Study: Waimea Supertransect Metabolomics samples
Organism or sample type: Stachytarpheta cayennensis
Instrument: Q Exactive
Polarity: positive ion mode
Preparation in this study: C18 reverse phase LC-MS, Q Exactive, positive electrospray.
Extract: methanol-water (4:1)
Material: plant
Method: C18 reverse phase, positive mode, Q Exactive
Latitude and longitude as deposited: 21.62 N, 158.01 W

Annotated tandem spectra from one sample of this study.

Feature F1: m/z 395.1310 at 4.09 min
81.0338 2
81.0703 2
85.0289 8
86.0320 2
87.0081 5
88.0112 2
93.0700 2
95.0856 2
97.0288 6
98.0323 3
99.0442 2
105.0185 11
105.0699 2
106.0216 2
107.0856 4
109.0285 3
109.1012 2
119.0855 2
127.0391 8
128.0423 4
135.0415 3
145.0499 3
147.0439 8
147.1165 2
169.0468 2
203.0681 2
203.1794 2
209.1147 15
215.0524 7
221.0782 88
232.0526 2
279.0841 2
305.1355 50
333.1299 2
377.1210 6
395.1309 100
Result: C17H24NaO9+; most likely C17H24O9 as [M+Na]+. No structure assigned. Confidence 0.99.

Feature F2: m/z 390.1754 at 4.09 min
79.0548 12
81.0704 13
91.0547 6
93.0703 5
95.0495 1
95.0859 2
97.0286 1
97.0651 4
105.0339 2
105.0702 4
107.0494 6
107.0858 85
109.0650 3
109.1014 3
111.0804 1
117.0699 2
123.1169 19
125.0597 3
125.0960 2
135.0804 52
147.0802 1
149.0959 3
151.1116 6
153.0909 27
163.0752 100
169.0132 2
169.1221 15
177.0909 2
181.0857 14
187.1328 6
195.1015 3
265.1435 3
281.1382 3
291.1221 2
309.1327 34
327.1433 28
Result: Ion formula C17H28NO9+; adduct and structure open. Confidence 0.99.

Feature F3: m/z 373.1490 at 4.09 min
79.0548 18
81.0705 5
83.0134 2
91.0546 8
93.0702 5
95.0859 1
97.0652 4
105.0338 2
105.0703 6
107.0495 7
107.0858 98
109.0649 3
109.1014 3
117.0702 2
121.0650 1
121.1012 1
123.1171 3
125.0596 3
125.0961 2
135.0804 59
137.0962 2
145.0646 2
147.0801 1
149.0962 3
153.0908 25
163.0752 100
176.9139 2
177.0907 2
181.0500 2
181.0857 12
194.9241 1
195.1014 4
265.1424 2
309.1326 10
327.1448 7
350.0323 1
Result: C17H25O9+; most likely C17H24O9 as [M+H]+. No structure assigned. Confidence 0.96.

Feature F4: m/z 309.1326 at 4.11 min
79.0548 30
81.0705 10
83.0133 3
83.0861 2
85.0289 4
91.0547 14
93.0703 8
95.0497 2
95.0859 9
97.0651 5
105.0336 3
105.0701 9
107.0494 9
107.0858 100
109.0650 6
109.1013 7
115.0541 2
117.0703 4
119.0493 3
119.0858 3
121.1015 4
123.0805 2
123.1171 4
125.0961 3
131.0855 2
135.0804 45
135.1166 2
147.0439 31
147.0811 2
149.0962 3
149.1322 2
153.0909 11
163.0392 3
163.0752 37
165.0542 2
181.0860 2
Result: Ion formula C16H21O6+; adduct and structure open. Confidence 0.99.

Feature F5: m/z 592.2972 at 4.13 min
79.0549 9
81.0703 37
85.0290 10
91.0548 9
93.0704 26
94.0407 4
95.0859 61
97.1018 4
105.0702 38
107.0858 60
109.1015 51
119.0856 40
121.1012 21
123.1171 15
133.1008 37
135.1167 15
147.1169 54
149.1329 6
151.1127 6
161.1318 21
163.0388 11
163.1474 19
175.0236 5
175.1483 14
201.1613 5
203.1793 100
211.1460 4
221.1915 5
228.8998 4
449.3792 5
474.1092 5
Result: C27H46NO13+; most likely C27H42O13 as [M+NH4]+. No structure assigned. Confidence 0.98.

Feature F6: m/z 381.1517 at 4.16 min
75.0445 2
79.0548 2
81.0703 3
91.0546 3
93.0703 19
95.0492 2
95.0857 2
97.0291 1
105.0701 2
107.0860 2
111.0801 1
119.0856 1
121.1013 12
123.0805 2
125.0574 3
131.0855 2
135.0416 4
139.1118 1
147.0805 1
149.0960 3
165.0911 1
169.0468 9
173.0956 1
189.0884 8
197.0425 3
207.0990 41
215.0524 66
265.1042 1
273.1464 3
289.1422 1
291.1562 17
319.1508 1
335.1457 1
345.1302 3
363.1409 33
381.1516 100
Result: Assigned ions: 363.1409 C17H24NaO7+, 291.1562 C15H24NaO4+, 215.0524 C7H12NaO6+, 207.0990 C10H16NaO3+, 121.1013 C9H13+, 93.0703 C7H9+. C17H26NaO8+; most likely C17H26O8 as [M+Na]+. No structure assigned. Confidence 0.98.

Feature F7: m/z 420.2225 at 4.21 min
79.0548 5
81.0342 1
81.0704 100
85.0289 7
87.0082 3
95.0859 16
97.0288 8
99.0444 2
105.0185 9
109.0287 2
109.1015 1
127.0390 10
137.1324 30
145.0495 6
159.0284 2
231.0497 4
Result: C19H34NO9+; most likely C19H30O9 as [M+NH4]+. No structure assigned. Confidence 0.98.
Chance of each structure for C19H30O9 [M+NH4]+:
- C=CC(C)(CCC=C(C)C)OC1OC(COC(=O)CC(=O)O)C(O)C(O)C1O, p=44%
- CC(C)=CCCC(C)=CCOC1OC(COC(=O)CC(=O)O)C(O)C(O)C1O, p=33%
- other, p=23%

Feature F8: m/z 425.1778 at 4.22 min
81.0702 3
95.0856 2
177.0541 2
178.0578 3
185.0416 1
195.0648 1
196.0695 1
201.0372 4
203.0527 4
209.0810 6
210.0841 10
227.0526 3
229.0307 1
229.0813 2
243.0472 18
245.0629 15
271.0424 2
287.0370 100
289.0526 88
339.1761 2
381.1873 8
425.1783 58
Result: Main product ions: 289.0526 C9H14NaO9+, 287.0370 C9H12NaO9+, 245.0629 C8H14NaO7+, 243.0472 C8H12NaO7+. C19H30NaO9+; most likely C19H30O9 as [M+Na]+. No structure assigned. Confidence 0.97.
Chance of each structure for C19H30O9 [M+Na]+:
- C=CC(C)(CCC=C(C)C)OC1OC(COC(=O)CC(=O)O)C(O)C(O)C1O, p=49%
- CC(C)=CCCC(C)=CCOC1OC(COC(=O)CC(=O)O)C(O)C(O)C1O, p=18%
- other, p=33%

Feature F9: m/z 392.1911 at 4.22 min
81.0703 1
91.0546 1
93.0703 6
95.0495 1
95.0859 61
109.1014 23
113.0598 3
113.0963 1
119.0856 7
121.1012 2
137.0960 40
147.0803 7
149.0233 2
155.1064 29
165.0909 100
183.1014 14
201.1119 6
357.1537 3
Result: C17H30NO9+; most likely C17H26O9 as [M+NH4]+. No structure assigned. Confidence 0.86.

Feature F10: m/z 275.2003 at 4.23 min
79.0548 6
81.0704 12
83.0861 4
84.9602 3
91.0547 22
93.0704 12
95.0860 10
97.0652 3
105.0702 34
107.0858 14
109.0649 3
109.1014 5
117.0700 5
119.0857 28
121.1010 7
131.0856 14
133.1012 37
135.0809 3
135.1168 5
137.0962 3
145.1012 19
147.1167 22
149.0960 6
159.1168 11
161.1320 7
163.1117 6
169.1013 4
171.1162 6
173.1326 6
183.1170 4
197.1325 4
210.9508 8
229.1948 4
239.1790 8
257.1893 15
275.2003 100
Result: Assigned ions: 147.1167 C11H15+, 133.1012 C10H13+, 119.0857 C9H11+, 105.0702 C8H9+. Ion formula C18H27O2+; adduct and structure open. Likely class: Fatty Acyls. Confidence 1.00.

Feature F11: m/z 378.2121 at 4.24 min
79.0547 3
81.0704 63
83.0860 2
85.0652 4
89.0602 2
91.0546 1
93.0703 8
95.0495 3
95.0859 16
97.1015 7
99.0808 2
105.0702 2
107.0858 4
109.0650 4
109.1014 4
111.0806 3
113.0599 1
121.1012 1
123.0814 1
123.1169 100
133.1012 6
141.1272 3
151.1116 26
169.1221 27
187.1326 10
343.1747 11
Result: Peaks explained: 169.1221 C10H17O2+, 151.1116 C10H15O+, 123.1169 C9H15+, 81.0704 C6H9+. C17H32NO8+; most likely C17H28O8 as [M+NH4]+. No structure assigned. Confidence 0.94.

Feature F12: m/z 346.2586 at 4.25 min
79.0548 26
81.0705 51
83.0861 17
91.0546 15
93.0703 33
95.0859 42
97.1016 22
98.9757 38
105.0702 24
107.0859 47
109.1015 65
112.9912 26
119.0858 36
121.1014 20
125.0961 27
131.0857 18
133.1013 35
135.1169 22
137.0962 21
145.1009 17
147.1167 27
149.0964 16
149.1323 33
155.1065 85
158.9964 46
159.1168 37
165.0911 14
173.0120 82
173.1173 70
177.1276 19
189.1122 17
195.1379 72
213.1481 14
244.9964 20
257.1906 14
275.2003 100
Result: Fragment formulas: 275.2003 C18H27O2+, 173.1173 C9H17O3+, 155.1065 C9H15O2+, 109.1015 C8H13+, 107.0859 C8H11+, 81.0705 C6H9+. C18H36NO5+; most likely C18H32O5 as [M+NH4]+. No structure assigned. Likely class: Fatty Acyls. Confidence 0.96.
